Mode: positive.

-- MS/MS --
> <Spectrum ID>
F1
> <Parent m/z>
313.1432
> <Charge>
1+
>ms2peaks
> 91.0541 = 100% C7H7+
> 92.0574 = 4%
> 149.0232 = 47% C8H5O3+
> 174.8999 = 9%
> 202.8951 = 11%
> 230.8897 = 14%
> 248.9006 = 4%
Annotation: Benzyl butyl phthalate, CCCCOC(=O)c1ccccc1C(=O)OCc1ccccc1 or a close isomer (C19H20O4, [M+H]+). Likely class: Benzene and substituted derivatives. Estimated probability 0.98. Retention time: 15 s.
Possible structures for C19H20O4 [M+H]+ (probability): Benzyl butyl phthalate, CCCCOC(=O)c1ccccc1C(=O)OCc1ccccc1 (0.47); something else (0.53)

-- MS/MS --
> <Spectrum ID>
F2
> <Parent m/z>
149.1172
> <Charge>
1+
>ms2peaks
> 59.0493 = 51% C3H7O+
> 59.9408 = 5%
> 72.9369 = 9%
> 73.0648 = 100% C4H9O+
> 89.9397 = 15%
> 90.9031 = 8%
> 104.0085 = 9%
> 113.9636 = 18%
> 121.0284 = 17%
> 122.0189 = 8%
> 130.9665 = 22%
> 131.9297 = 19%
> 132.0036 = 27%
> 143.8620 = 6%
Annotation: Likely formula C7H16O3 ([M+H]+, ion C7H17O3+). Likely class: Organooxygen compounds. Estimated probability 0.95. Retention time: 19 s.

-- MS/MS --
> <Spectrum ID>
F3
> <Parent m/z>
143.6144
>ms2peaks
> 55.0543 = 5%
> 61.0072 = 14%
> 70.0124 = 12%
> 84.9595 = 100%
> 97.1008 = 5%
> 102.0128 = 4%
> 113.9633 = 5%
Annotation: Unassigned. Retention time: 26 s.

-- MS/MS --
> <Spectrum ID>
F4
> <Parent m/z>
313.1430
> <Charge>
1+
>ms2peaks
> 91.0541 = 100% C7H7+
> 149.0231 = 47% C8H5O3+
> 174.8999 = 8%
> 202.8945 = 11%
> 230.8893 = 11%
Annotation: Benzyl butyl phthalate, CCCCOC(=O)c1ccccc1C(=O)OCc1ccccc1 or a close isomer (C19H20O4, [M+H]+). Likely class: Benzene and substituted derivatives. Estimated probability 0.97. Retention time: 37 s.
Possible structures for C19H20O4 [M+H]+ (probability): Benzyl butyl phthalate, CCCCOC(=O)c1ccccc1C(=O)OCc1ccccc1 (0.47); something else (0.53)

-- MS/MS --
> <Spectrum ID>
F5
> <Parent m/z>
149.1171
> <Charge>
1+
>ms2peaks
> 59.0493 = 58% C3H7O+
> 72.9370 = 10%
> 73.0647 = 100% C4H9O+
> 89.9397 = 14%
> 96.0330 = 6%
> 104.0085 = 8%
> 105.0326 = 7%
> 112.9554 = 5%
> 113.9636 = 19%
> 121.0283 = 21%
> 122.0192 = 6%
> 130.9663 = 20%
> 131.9296 = 5%
> 132.0035 = 17%
Annotation: Likely formula C7H16O3 ([M+H]+, ion C7H17O3+). Likely class: Organooxygen compounds. Estimated probability 0.98. Retention time: 41 s.

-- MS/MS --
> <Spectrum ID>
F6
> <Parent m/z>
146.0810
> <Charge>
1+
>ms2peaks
> 82.0650 = 14% C5H8N+
> 86.0600 = 8% C4H8NO+
> 96.9608 = 18%
> 100.0755 = 91% C5H10NO+
> 103.9554 = 14%
> 104.0084 = 8%
> 105.9536 = 29%
> 113.9637 = 6%
> 122.0191 = 8%
> 123.9644 = 8%
> 124.0146 = 9%
> 128.0701 = 6% C6H10NO2+
> 128.9505 = 29%
> 146.0809 = 100% C6H12NO3+ precursor
Annotation: Likely formula C6H11NO3 ([M+H]+, ion C6H12NO3+). Likely class: Carboxylic acids and derivatives. Estimated probability 0.94. Retention time: 47 s.

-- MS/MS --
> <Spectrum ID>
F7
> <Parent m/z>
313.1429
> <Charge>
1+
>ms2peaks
> 91.0541 = 100% C7H7+
> 149.0231 = 48% C8H5O3+
> 174.8997 = 6%
> 202.8949 = 7%
> 230.8897 = 11%
Annotation: Benzyl butyl phthalate, CCCCOC(=O)c1ccccc1C(=O)OCc1ccccc1 or a close isomer (C19H20O4, [M+H]+). Likely class: Benzene and substituted derivatives. Estimated probability 0.97. Retention time: 48 s.
Possible structures for C19H20O4 [M+H]+ (probability): Benzyl butyl phthalate, CCCCOC(=O)c1ccccc1C(=O)OCc1ccccc1 (0.47); something else (0.53)

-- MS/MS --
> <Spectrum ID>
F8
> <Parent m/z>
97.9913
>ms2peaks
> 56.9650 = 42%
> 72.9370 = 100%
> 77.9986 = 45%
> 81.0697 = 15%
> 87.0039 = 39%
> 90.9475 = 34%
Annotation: Not annotated. Retention time: 50 s.

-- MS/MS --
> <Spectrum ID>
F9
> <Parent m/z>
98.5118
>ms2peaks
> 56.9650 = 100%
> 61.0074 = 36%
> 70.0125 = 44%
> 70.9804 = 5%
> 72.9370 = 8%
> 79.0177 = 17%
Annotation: Unassigned. Retention time: 53 s.

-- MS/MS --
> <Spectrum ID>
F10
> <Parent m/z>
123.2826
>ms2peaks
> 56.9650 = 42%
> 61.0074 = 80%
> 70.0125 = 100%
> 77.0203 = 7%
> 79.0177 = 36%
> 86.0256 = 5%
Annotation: Unassigned. Retention time: 59 s.

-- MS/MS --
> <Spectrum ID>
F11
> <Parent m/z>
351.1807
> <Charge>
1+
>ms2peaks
> 90.9764 = 7%
> 146.0597 = 6% C9H8NO+
> 148.0343 = 26%
> 231.0733 = 6%
> 287.1173 = 32% C19H15N2O+
> 305.1278 = 100% C19H17N2O2+
> 306.1312 = 13%
> 334.1551 = 15% C20H20N3O2+
Annotation: Likely formula C20H22N4O2 ([M+H]+, ion C20H23N4O2+). Likely class: Indoles and derivatives. Estimated probability 0.94. Retention time: 66 s.
Possible structures for C20H22N4O2 [M+H]+ (probability): NCCc1c[nH]c2ccc(O)c(-c3c(O)ccc4[nH]cc(CCN)c34)c12 (0.35); NCCc1cn(-c2c(O)ccc3[nH]cc(CCN)c23)c2ccc(O)cc12 (0.08); NCCc1c(-c2c(O)ccc3[nH]cc(CCN)c23)[nH]c2ccc(O)cc12 (0.06); something else (0.51)

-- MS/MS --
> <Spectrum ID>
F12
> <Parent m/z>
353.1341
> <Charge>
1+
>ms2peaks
> 130.0864 = 9% C6H12NO2+
> 160.0756 = 93% C10H10NO+
> 162.0548 = 30% C9H8NO2+
> 172.0754 = 22% C11H10NO+
> 174.0911 = 9% C11H12NO+
> 200.0705 = 12% C12H10NO2+
> 202.0860 = 100% C12H12NO2+
> 209.0919 = 14% C10H13N2O3+
> 213.0783 = 20% C13H11NO2+•
> 226.0860 = 16% C14H12NO2+
> 288.0879 = 9%
> 306.0968 = 24% C15H16NO6+
> 324.1076 = 18% C15H18NO7+
> 336.1068 = 87% C16H18NO7+
Annotation: Ion formula C16H21N2O7+; adduct and structure open. Estimated probability 1.00. Retention time: 77 s.

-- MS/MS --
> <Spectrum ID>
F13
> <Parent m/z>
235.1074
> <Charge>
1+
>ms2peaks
> 160.0756 = 18% C10H10NO+
> 162.0547 = 6% C9H8NO2+
> 172.0753 = 7% C11H10NO+
> 174.0548 = 100% C10H8NO2+
> 174.0913 = 6% C11H12NO+
> 175.0581 = 6%
> 176.0705 = 19% C10H10NO2+
> 188.0704 = 67% C11H10NO2+
> 189.0208 = 8%
> 199.0852 = 9%
> 217.0966 = 61% C12H13N2O2+
> 217.1951 = 6%
> 218.1011 = 5%
> 235.1051 = 35% C12H15N2O3+ precursor
Annotation: Likely formula C12H14N2O3 ([M+H]+, ion C12H15N2O3+). Estimated probability 0.92. Retention time: 78 s.

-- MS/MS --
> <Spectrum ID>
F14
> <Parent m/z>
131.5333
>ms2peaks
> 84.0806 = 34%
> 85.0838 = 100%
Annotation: No annotation. Retention time: 78 s.

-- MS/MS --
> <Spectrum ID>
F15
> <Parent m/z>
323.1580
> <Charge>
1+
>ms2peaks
> 146.0810 = 31% C6H12NO3+
> 160.0756 = 50% C10H10NO+
> 172.0753 = 19% C11H10NO+
> 174.0913 = 11% C11H12NO+
> 184.0756 = 8%
> 202.0860 = 100% C12H12NO2+
> 203.0895 = 8%
> 226.0857 = 15% C14H12NO2+
> 258.1121 = 11% C15H16NO3+
> 270.1120 = 9% C16H16NO3+
> 276.1229 = 11% C15H18NO4+
> 288.1228 = 8% C16H18NO4+
> 294.1331 = 13% C15H20NO5+
> 306.1330 = 68% C16H20NO5+
Annotation: Likely formula C16H22N2O5 ([M+H]+, ion C16H23N2O5+). Estimated probability 0.99. Retention time: 81 s.

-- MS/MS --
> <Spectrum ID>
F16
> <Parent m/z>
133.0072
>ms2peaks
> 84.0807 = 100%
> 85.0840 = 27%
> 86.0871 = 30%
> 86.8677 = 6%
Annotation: Not annotated. Retention time: 83 s.

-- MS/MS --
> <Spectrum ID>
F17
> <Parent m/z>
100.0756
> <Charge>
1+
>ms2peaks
> 55.0544 = 6% C4H7+
> 79.9390 = 5%
> 79.9444 = 7%
> 82.0650 = 100% C5H8N+
> 83.0854 = 8%
> 100.0755 = 79% C5H10NO+ precursor
Annotation: Ion formula C5H10NO+; adduct and structure open. Possibly formed in the source. Estimated probability 0.96. Retention time: 85 s.

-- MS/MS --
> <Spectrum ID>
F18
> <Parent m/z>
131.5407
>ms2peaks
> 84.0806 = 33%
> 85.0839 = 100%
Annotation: Unassigned. Retention time: 85 s.

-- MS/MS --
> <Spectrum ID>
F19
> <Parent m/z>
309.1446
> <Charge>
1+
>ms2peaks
> 130.0861 = 26% C6H12NO2+
> 131.0894 = 18%
> 132.0908 = 10%
> 160.0754 = 63% C10H10NO+
> 161.0786 = 14%
> 172.0751 = 19% C11H10NO+
> 184.0757 = 8% C12H10NO+
> 202.0857 = 88% C12H12NO2+
> 226.0865 = 14% C14H12NO2+
> 244.0964 = 14% C14H14NO3+
> 256.0972 = 8% C15H14NO3+
> 262.1067 = 19% C14H16NO4+
> 280.1172 = 10% C14H18NO5+
> 292.1170 = 100% C15H18NO5+
Annotation: Likely formula C15H20N2O5 ([M+H]+, ion C15H21N2O5+). Estimated probability 0.93. Retention time: 89 s.

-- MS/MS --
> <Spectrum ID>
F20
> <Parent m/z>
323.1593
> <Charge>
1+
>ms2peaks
> 160.0754 = 41% C10H10NO+
> 172.0753 = 21% C11H10NO+
> 174.0911 = 10% C11H12NO+
> 184.0755 = 9%
> 200.0702 = 8%
> 202.0859 = 100% C12H12NO2+
> 203.0893 = 6%
> 226.0858 = 17% C14H12NO2+
> 258.1122 = 11% C15H16NO3+
> 270.1120 = 10% C16H16NO3+
> 276.1227 = 15% C15H18NO4+
> 288.1223 = 8% C16H18NO4+
> 294.1328 = 12% C15H20NO5+
> 306.1329 = 70% C16H20NO5+
Annotation: Ion formula C16H23N2O5+; adduct and structure open. Estimated probability 1.00. Retention time: 92 s.

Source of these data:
The study covers: Aspergillaceae sp., Meruliaceae sp.
Mass spectrometer: Q Exactive Plus
Preparation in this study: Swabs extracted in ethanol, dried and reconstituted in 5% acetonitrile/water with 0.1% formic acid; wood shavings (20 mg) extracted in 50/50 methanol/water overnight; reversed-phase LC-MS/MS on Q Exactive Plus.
Extract: 50/50 methanol/water
Material: unwetted wood shavings
Dataset: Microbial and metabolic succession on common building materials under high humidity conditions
